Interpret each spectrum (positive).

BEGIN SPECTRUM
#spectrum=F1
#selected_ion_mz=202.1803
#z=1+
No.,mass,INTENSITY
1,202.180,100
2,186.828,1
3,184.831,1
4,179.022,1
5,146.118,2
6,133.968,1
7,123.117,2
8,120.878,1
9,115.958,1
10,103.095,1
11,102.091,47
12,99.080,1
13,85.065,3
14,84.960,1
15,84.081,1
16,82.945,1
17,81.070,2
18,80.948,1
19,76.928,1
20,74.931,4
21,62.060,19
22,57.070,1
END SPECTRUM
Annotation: Fragments: 102.091 C5H12NO+, 85.065 C5H9O+, 62.060 C2H8NO+. 4-Hydroxy-1-(2-hydroxyethyl)-2,2,6,6-tetramethylpiperidine, C11H23NO2, [M+H]+, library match (level 2). SMILES CC1(C)CC(O)CC(C)(C)N1CCO Isomers are not excluded. Elutes at 22 s.

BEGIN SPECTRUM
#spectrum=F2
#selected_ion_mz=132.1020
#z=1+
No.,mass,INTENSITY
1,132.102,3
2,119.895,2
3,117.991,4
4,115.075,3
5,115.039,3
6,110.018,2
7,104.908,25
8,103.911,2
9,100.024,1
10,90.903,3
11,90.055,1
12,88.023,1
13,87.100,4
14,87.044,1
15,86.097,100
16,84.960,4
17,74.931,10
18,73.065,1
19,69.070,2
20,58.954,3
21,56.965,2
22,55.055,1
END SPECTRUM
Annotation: Likely formula C6H13NO2 ([M+H]+, ion C6H14NO2+). Class: Carboxylic acids and derivatives. Confidence 0.90. Elutes at 25 s.
Candidates for C6H13NO2 [M+H]+, with the chance of each: Leucine, CC(C)CC(N)C(=O)O (0.20); butylaminomethyl formate, CCCCNCOC=O (0.03); Isoleucine, CCC(C)C(N)C(=O)O (0.03); none of these (0.74)

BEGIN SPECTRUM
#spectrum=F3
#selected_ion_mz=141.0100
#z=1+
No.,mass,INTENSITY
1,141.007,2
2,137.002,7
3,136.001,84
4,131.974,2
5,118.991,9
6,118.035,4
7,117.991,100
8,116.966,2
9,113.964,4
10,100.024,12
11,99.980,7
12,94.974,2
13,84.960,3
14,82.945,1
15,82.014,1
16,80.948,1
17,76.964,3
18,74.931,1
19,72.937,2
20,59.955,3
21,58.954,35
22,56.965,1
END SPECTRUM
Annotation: No annotation. Elutes at 36 s.

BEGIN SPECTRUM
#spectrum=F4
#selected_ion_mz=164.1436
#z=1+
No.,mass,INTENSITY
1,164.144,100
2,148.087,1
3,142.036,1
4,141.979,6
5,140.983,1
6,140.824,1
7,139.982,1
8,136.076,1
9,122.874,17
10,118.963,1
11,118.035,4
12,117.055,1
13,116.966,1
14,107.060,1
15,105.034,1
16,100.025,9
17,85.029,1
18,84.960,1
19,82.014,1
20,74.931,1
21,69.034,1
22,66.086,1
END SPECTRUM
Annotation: Unassigned. Elutes at 39 s.

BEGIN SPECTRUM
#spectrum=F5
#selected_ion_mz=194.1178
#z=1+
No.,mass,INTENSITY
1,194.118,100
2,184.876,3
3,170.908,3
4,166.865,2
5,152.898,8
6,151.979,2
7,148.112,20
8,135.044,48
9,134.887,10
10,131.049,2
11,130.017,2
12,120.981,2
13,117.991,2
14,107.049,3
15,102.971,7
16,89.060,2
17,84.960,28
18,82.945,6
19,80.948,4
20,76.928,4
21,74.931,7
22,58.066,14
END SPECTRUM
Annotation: Assigned ions: 148.112 C10H14N+, 135.044 C8H7O2+. Ion formula C11H16NO2+; adduct and structure open. Confidence 1.00. Elutes at 40 s.
Candidates for C11H16NO2 [M]+, with the chance of each: (4-carboxyphenyl)methyl-trimethylazanium, C[N+](C)(C)Cc1ccc(C(=O)O)cc1 (0.52); (3-carboxyphenyl)methyl-trimethylazanium, C[N+](C)(C)Cc1cccc(C(=O)O)c1 (0.05); none of these (0.43)

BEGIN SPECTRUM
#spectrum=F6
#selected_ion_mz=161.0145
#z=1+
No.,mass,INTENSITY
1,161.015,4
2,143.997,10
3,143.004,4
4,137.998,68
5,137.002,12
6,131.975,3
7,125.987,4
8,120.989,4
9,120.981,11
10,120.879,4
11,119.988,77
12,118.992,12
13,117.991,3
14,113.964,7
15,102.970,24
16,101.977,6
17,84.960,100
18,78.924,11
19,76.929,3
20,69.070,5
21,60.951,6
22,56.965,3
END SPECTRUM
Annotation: No confident match or formula. Elutes at 42 s.

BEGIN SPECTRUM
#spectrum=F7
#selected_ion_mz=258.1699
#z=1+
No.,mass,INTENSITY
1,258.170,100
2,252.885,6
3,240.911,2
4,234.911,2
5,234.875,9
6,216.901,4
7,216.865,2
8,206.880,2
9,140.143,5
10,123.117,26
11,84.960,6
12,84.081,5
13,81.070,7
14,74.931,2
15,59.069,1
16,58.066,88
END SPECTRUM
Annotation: Fragment formulas: 140.143 C9H18N+, 123.117 C9H15+, 84.081 C5H10N+, 81.070 C6H9+, 58.066 C3H8N+. Likely formula C13H23NO4 ([M+H]+, ion C13H24NO4+). Confidence 0.98. Elutes at 54 s.
Candidates for C13H23NO4 [M+H]+, with the chance of each: 4-oxo-4-(2,2,6,6-tetramethylpiperidin-4-yl)oxybutanoic acid, CC1(C)CC(OC(=O)CCC(=O)O)CC(C)(C)N1 (0.39); COC(=O)CC(=O)OC1CC(C)(C)NC(C)(C)C1 (0.07); none of these (0.54)

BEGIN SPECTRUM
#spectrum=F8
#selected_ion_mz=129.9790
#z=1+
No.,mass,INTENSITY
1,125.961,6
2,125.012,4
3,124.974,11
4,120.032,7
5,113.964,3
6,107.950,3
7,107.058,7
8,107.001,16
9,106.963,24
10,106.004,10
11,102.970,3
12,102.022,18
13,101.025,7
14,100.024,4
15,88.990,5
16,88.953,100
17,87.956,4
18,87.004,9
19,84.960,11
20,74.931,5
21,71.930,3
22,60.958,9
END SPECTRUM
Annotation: No annotation. Elutes at 61 s.

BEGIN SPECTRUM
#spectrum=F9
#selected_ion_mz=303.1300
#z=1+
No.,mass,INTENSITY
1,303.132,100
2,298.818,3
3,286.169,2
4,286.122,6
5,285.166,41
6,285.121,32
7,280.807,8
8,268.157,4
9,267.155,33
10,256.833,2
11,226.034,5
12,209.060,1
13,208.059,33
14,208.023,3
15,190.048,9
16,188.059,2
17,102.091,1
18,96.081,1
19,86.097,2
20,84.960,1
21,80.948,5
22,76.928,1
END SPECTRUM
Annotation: Unassigned. Elutes at 61 s.

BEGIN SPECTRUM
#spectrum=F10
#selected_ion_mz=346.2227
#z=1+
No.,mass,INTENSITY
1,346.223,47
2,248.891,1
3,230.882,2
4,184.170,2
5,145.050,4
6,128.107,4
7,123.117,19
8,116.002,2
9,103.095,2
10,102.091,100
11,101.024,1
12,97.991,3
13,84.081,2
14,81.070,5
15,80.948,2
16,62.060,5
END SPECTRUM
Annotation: Likely formula C17H31NO6 ([M+H]+, ion C17H32NO6+). Confidence 0.99. Elutes at 71 s.
Candidates for C17H31NO6 [M+H]+, with the chance of each: CC1(C)CC(OC(=O)CCC(=O)OCCO)CC(C)(C)N1CCO (in silico) (0.16); CC1(C)CC(OCCOC(=O)CCC(=O)O)CC(C)(C)N1CCO (in silico) (0.05); none of these (0.79)

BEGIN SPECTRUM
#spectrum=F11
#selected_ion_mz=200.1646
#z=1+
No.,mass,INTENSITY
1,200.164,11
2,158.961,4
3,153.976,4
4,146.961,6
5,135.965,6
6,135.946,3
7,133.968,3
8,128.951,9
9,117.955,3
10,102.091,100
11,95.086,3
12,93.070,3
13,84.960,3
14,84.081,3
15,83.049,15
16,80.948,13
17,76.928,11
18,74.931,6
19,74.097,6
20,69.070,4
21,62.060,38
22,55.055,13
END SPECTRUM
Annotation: Assigned ions: 102.091 C5H12NO+, 62.060 C2H8NO+. Ion formula C11H22NO2+; adduct and structure open. Confidence 1.00. Elutes at 83 s.

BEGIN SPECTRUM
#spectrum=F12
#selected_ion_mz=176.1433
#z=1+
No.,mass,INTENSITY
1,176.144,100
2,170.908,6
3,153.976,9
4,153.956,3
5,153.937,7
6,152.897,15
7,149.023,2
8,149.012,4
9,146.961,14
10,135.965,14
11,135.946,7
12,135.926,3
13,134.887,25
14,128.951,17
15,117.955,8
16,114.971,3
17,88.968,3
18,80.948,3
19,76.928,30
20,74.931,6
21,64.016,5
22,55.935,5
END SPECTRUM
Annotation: No confident match or formula. Elutes at 83 s.

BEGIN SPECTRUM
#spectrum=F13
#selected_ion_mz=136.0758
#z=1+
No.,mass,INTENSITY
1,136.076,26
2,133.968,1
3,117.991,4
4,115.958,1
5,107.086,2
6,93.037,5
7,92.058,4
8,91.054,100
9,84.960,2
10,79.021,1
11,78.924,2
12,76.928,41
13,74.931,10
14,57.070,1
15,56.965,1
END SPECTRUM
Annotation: Ion formula C8H10NO+; adduct and structure open. Class: Benzene and substituted derivatives. Confidence 0.98. Elutes at 91 s.

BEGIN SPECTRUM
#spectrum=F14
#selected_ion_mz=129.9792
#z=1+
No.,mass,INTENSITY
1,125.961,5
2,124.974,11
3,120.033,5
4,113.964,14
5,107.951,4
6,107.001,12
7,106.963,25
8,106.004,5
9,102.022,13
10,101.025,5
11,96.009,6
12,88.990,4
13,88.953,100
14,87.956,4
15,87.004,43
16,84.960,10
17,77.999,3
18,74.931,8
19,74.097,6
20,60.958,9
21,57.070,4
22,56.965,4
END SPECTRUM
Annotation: Unknown. Elutes at 94 s.

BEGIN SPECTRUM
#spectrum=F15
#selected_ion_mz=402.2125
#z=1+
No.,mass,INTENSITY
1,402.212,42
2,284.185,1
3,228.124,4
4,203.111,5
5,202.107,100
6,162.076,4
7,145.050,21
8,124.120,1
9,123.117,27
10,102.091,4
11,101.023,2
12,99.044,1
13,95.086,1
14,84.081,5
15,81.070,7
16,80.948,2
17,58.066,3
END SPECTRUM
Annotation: Fragment formulas: 202.107 C9H16NO4+, 145.050 C6H9O4+, 123.117 C9H15+, 81.070 C6H9+. Likely formula C19H31NO8 ([M+H]+, ion C19H32NO8+). Class: Carboxylic acids and derivatives. Confidence 0.98. Elutes at 96 s.
Candidates for C19H31NO8 [M+H]+, with the chance of each: CC1(C)CC(OC(=O)CCC(=O)O)CC(C)(C)N1CCOC(=O)CCC(=O)O (in silico) (0.22); none of these (0.78)

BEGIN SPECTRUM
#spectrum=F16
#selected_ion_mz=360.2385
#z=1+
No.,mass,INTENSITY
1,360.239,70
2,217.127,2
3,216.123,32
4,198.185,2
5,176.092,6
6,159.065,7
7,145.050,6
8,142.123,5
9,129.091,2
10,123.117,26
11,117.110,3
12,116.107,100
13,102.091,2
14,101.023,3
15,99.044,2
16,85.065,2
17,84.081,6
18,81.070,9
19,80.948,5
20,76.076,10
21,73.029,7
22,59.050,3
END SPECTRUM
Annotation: Likely formula C18H33NO6 ([M+H]+, ion C18H34NO6+). Confidence 0.95. Elutes at 99 s.

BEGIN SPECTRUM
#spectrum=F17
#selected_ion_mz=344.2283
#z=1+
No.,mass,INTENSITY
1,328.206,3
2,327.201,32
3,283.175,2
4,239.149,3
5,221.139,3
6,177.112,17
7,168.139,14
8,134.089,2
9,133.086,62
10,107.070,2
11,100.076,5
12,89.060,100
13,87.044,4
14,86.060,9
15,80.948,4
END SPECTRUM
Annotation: Fragment formulas: 327.201 C14H31O8+, 133.086 C6H13O3+, 89.060 C4H9O2+. C14H30O8, seen as [M+NH4]+; assigned to heptaethylene glycol, OCCOCCOCCOCCOCCOCCOCCO. Class: Organooxygen compounds. Confidence 0.95. Elutes at 102 s.
Candidates for C14H30O8 [M+NH4]+, with the chance of each: heptaethylene glycol, OCCOCCOCCOCCOCCOCCOCCO (0.95); none of these (0.05)

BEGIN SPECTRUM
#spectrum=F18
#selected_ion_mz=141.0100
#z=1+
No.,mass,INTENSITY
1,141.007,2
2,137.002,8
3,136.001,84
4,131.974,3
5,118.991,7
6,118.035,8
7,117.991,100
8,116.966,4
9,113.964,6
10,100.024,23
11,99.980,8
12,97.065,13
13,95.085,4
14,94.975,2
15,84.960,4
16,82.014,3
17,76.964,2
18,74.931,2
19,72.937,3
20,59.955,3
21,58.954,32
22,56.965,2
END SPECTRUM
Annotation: Unassigned. Elutes at 102 s.

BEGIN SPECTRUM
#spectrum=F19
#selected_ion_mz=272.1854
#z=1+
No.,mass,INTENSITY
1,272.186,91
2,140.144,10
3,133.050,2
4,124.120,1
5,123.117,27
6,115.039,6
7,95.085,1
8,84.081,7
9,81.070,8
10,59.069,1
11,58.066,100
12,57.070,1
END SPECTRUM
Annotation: Assigned ions: 140.144 C9H18N+, 123.117 C9H15+, 81.070 C6H9+, 58.066 C3H8N+. Likely formula C14H25NO4 ([M+H]+, ion C14H26NO4+). Class: Fatty Acyls. Confidence 0.98. Elutes at 104 s.
Candidates for C14H25NO4 [M+H]+, with the chance of each: COC(=O)CCC(=O)OC1CC(C)(C)NC(C)(C)C1 (0.25); CC1(C)CC(OC(=O)CCCC(=O)O)CC(C)(C)N1 (0.23); CC(CC(=O)OC1CC(C)(C)NC(C)(C)C1)C(=O)O (0.04); none of these (0.48)

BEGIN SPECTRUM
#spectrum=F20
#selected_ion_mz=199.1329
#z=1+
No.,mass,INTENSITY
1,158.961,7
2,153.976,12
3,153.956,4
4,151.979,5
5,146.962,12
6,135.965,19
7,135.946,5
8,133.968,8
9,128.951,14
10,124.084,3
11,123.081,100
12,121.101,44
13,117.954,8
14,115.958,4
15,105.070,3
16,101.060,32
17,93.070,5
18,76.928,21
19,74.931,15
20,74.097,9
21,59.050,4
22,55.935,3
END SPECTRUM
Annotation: Fragments: 123.081 C8H11O+, 121.101 C9H13+, 101.060 C5H9O2+, 93.070 C7H9+. Likely formula C11H18O3 ([M+H]+, ion C11H19O3+). Confidence 0.97. Elutes at 110 s.

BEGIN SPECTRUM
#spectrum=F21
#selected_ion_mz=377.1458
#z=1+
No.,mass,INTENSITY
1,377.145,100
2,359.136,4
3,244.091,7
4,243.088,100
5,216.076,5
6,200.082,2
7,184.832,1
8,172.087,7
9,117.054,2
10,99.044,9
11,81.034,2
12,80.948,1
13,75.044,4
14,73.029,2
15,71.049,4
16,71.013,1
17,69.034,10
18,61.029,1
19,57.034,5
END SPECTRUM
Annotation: Fragment formulas: 99.044 C5H7O2+, 69.034 C4H5O+. Neutral formula C17H20N4O6 ([M+H]+); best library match Riboflavin, SMILES Cc1cc2nc3c(=O)[nH]c(=O)nc-3n(CC(O)C(O)C(O)CO)c2cc1C. Belongs to Organoheterocyclic compounds / Pteridines and derivatives. Elutes at 111 s.

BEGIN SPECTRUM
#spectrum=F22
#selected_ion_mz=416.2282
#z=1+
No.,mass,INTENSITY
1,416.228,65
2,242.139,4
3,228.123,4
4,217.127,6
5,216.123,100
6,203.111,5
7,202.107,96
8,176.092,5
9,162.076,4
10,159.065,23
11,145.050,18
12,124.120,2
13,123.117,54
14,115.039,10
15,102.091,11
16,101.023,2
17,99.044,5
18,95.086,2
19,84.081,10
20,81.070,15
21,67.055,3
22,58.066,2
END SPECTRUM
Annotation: Main product ions: 216.123 C10H18NO4+, 202.107 C9H16NO4+. Likely formula C20H33NO8 ([M+H]+, ion C20H34NO8+). Confidence 0.96. Elutes at 116 s.

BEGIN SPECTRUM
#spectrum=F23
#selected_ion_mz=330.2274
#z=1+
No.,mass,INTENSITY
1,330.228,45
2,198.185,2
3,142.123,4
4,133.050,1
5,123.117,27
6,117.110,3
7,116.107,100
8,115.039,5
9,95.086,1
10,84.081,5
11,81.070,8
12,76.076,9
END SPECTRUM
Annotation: Assigned ions: 123.117 C9H15+, 116.107 C6H14NO+, 115.039 C5H7O3+, 84.081 C5H10N+, 81.070 C6H9+, 76.076 C3H10NO+. Likely formula C17H31NO5 ([M+H]+, ion C17H32NO5+). Class: Fatty Acyls. Confidence 0.97. Elutes at 116 s.
Candidates for C17H31NO5 [M+H]+, with the chance of each: COCCN1C(C)(C)CC(OC(=O)CCCC(=O)O)CC1(C)C (in silico) (0.09); COCCN1C(C)(C)CC(OC(=O)CCC(=O)OC)CC1(C)C (in silico) (0.06); none of these (0.85)

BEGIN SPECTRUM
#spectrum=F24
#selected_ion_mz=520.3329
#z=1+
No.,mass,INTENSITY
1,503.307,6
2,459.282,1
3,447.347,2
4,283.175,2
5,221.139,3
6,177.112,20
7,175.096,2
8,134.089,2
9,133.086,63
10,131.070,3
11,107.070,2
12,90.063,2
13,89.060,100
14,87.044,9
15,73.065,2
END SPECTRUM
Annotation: Main product ions: 133.086 C6H13O3+, 89.060 C4H9O2+. undecaethylene glycol, C22H46O12, [M+NH4]+, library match (level 2). SMILES OCCOCCOCCOCCOCCOCCOCCOCCOCCOCCOCCO. Compound class: Organic oxygen compounds / Organooxygen compounds. Elutes at 123 s.

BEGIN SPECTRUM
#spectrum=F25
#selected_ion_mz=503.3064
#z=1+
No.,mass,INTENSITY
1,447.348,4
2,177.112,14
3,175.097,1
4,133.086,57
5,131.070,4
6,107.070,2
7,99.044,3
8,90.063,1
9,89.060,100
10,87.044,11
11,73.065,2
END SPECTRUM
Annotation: Fragment formulas: 133.086 C6H13O3+, 89.060 C4H9O2+. [M+H]+, C22H46O12, OCCOCCOCCOCCOCCOCCOCCOCCOCCOCCOCCO, undecaethylene glycol [level 2] A positional isomer or stereoisomer could give the same spectrum. Class: Organic oxygen compounds / Organooxygen compounds. Elutes at 123 s.

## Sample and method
Source given for the study: environmental samples
Mass spectrometer: Q Exactive
Preparation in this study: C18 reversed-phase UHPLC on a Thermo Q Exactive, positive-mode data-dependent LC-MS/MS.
Study design: Untargeted LC-MS/MS metabolomics of environmental samples from the Earth Microbiome Project 500 (EMP500) sample set. The runs are samples spread over plates, plus blanks, washes and standard mixes.
Sample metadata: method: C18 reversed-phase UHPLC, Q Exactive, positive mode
Dataset: EMP 500 Metabolomics
Tags: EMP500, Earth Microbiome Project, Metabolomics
